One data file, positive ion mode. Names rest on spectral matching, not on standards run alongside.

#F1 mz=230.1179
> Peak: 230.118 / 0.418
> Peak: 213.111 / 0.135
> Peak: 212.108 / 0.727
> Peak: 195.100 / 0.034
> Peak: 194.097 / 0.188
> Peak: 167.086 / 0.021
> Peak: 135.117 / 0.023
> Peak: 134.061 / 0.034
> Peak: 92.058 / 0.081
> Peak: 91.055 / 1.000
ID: C14H16NO2+; most likely C14H15NO2 as [M+H]+. No structure assigned. Elutes at 8.7 min.
Fragment ions: m/z 91.055 C7H7+; m/z 194.097 C14H12N+; m/z 212.108 C14H14NO+; m/z 230.118 precursor

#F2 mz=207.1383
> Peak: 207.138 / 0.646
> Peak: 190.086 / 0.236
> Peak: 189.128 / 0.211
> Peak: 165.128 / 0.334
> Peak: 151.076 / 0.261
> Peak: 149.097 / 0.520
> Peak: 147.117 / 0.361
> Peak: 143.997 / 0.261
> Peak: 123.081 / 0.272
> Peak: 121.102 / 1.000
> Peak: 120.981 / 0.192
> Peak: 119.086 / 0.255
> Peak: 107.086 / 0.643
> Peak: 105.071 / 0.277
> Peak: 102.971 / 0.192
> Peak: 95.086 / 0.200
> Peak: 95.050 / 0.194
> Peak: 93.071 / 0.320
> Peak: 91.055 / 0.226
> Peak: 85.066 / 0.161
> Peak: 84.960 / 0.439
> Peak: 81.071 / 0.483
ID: Ion formula C13H19O2+; adduct and structure open. Elutes at 8.6 min.
Fragment ions: m/z 81.071 C6H9+; m/z 85.066 C5H9O+; m/z 91.055 C7H7+; m/z 93.071 C7H9+; m/z 95.050 C6H7O+; m/z 95.086 C7H11+; m/z 105.071 C8H9+; m/z 107.086 C8H11+; m/z 119.086 C9H11+; m/z 121.102 C9H13+; m/z 123.081 C8H11O+; m/z 147.117 C11H15+; m/z 149.097 C10H13O+; m/z 151.076 C9H11O2+; m/z 165.128 C11H17O+; m/z 189.128 C13H17O+; m/z 207.138 precursor

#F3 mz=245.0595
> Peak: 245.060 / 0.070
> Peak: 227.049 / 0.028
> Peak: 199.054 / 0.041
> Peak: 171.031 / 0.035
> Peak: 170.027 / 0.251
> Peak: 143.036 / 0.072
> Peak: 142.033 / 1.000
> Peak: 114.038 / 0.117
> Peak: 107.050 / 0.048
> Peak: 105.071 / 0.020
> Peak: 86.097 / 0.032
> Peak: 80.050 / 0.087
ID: C9H13N2O4S+; most likely C9H12N2O4S as [M+H]+. No structure assigned. Likely class: Carboxylic acids and derivatives. Elutes at 8.6 min.
Fragment ions: m/z 80.050 C5H6N+; m/z 107.050 C7H7O+; m/z 114.038 C5H8NS+; m/z 142.033 C6H8NOS+; m/z 170.027 C7H8NO2S+; m/z 199.054 C8H11N2O2S+; m/z 245.060 precursor
Chance of each structure for C9H12N2O4S [M+H]+: O=C(O)CNC(=O)C1CSC2CCC(=O)N21 (in silico), p=11%; not listed, p=89%

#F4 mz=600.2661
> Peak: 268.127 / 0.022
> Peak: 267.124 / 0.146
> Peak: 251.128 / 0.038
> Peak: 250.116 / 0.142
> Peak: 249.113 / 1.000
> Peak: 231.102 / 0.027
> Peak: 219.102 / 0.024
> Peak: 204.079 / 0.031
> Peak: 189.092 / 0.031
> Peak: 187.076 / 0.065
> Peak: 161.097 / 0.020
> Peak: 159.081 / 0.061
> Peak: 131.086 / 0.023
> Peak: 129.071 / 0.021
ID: Putatively Lyoniresinol 9'-glucoside (C28H38O13, [M+NH4]+): COc1cc(C2c3c(cc(OC)c(O)c3OC)CC(CO)C2COC2OC(CO)C(O)C(O)C2O)cc(OC)c1O Could also be COc1cc(C2c3cc(OC)c(OC4OC(CO)C(O)C(O)C4O)c(OC)c3CC(CO)C2CO)cc(OC)c1O. Class: Lignans, neolignans and related compounds > Lignan glycosides. Elutes at 8.6 min.
Fragment ions: m/z 129.071 C10H9+; m/z 131.086 C10H11+; m/z 159.081 C11H11O+; m/z 161.097 C11H13O+; m/z 187.076 C12H11O2+; m/z 189.092 C12H13O2+; m/z 219.102 C13H15O3+; m/z 231.102 C14H15O3+; m/z 249.113 C14H17O4+; m/z 251.128 C14H19O4+; m/z 267.124 C14H19O5+

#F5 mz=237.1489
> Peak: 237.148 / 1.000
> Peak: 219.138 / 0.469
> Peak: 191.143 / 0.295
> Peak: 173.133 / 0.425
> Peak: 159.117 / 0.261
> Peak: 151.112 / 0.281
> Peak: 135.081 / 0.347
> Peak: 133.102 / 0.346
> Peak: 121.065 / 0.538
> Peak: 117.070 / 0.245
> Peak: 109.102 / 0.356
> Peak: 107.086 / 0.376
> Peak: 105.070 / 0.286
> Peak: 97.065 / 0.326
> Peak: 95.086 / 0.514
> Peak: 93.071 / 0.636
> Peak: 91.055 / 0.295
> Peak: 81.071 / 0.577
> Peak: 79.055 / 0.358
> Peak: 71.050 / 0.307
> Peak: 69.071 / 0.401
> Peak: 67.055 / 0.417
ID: Ion formula C14H21O3+; adduct and structure open. Elutes at 8.8 min.
Fragment ions: m/z 67.055 C5H7+; m/z 69.071 C5H9+; m/z 71.050 C4H7O+; m/z 79.055 C6H7+; m/z 81.071 C6H9+; m/z 91.055 C7H7+; m/z 93.071 C7H9+; m/z 95.086 C7H11+; m/z 97.065 C6H9O+; m/z 105.070 C8H9+; m/z 107.086 C8H11+; m/z 109.102 C8H13+; m/z 117.070 C9H9+; m/z 121.065 C8H9O+; m/z 133.102 C10H13+; m/z 135.081 C9H11O+; m/z 151.112 C10H15O+; m/z 159.117 C12H15+; m/z 173.133 C13H17+; m/z 191.143 C13H19O+; m/z 219.138 C14H19O2+; m/z 237.148 precursor

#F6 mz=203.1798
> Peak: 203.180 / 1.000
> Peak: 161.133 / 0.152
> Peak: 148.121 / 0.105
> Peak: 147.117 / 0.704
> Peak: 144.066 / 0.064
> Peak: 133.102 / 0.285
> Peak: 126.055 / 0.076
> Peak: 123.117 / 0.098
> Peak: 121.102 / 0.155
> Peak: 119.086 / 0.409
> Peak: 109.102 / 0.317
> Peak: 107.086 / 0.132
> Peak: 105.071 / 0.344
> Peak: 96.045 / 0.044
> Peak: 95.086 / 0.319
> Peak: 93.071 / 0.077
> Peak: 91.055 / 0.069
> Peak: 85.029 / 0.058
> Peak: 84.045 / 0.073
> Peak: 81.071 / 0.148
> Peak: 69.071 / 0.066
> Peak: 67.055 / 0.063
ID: Ion formula C15H23+; adduct and structure open. Elutes at 8.6 min.
Fragment ions: m/z 67.055 C5H7+; m/z 69.071 C5H9+; m/z 81.071 C6H9+; m/z 91.055 C7H7+; m/z 93.071 C7H9+; m/z 95.086 C7H11+; m/z 105.071 C8H9+; m/z 107.086 C8H11+; m/z 109.102 C8H13+; m/z 119.086 C9H11+; m/z 121.102 C9H13+; m/z 123.117 C9H15+; m/z 133.102 C10H13+; m/z 147.117 C11H15+; m/z 161.133 C12H17+; m/z 203.180 precursor

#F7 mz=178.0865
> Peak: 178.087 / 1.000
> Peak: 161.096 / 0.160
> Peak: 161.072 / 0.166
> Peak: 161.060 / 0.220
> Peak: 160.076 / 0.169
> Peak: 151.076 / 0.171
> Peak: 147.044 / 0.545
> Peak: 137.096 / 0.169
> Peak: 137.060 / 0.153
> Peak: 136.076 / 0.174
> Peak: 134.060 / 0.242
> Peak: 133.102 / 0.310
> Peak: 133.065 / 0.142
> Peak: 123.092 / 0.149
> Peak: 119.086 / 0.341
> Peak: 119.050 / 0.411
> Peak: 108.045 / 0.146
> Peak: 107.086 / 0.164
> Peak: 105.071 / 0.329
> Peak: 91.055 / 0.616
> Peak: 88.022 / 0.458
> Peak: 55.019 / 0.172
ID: Ion formula C10H12NO2+; adduct and structure open. Elutes at 8.6 min.
Fragment ions: m/z 55.019 C3H3O+; m/z 91.055 C7H7+; m/z 105.071 C8H9+; m/z 107.086 C8H11+; m/z 108.045 C6H6NO+; m/z 119.050 C8H7O+; m/z 119.086 C9H11+; m/z 133.065 C9H9O+; m/z 134.060 C8H8NO+; m/z 136.076 C8H10NO+; m/z 137.060 C8H9O2+; m/z 147.044 C9H7O2+; m/z 151.076 C9H11O2+; m/z 160.076 C10H10NO+; m/z 161.060 C10H9O2+; m/z 178.087 precursor
Chance of each structure for C10H13NO3 [M+H-H2O]+: Tyrosine methyl ester, COC(=O)C(N)Cc1ccc(O)cc1, p=4%; N-Methyltyrosine, CNC(Cc1ccc(O)cc1)C(=O)O, p=4%; N-Acetyldopamine, CC(=O)NCCc1ccc(O)c(O)c1, p=3%; not listed, p=89%

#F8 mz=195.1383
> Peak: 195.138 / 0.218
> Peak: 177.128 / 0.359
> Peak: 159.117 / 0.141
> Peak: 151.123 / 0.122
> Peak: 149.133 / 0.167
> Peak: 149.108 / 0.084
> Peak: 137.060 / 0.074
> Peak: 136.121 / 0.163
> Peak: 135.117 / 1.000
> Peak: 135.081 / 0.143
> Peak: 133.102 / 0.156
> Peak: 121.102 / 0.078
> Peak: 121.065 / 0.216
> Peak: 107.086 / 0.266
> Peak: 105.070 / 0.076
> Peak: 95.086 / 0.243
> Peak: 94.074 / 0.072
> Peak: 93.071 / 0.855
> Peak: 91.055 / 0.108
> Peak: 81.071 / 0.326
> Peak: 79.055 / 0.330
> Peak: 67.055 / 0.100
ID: Ion formula C12H19O2+; adduct and structure open. Elutes at 8.7 min.
Fragment ions: m/z 67.055 C5H7+; m/z 79.055 C6H7+; m/z 81.071 C6H9+; m/z 91.055 C7H7+; m/z 93.071 C7H9+; m/z 95.086 C7H11+; m/z 105.070 C8H9+; m/z 107.086 C8H11+; m/z 121.065 C8H9O+; m/z 121.102 C9H13+; m/z 133.102 C10H13+; m/z 135.081 C9H11O+; m/z 135.117 C10H15+; m/z 137.060 C8H9O2+; m/z 149.133 C11H17+; m/z 159.117 C12H15+; m/z 177.128 C12H17O+; m/z 195.138 precursor

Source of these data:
Organism or sample type: Cyrtopodium glutiniferum
Instrument: Q Exactive Plus
Preparation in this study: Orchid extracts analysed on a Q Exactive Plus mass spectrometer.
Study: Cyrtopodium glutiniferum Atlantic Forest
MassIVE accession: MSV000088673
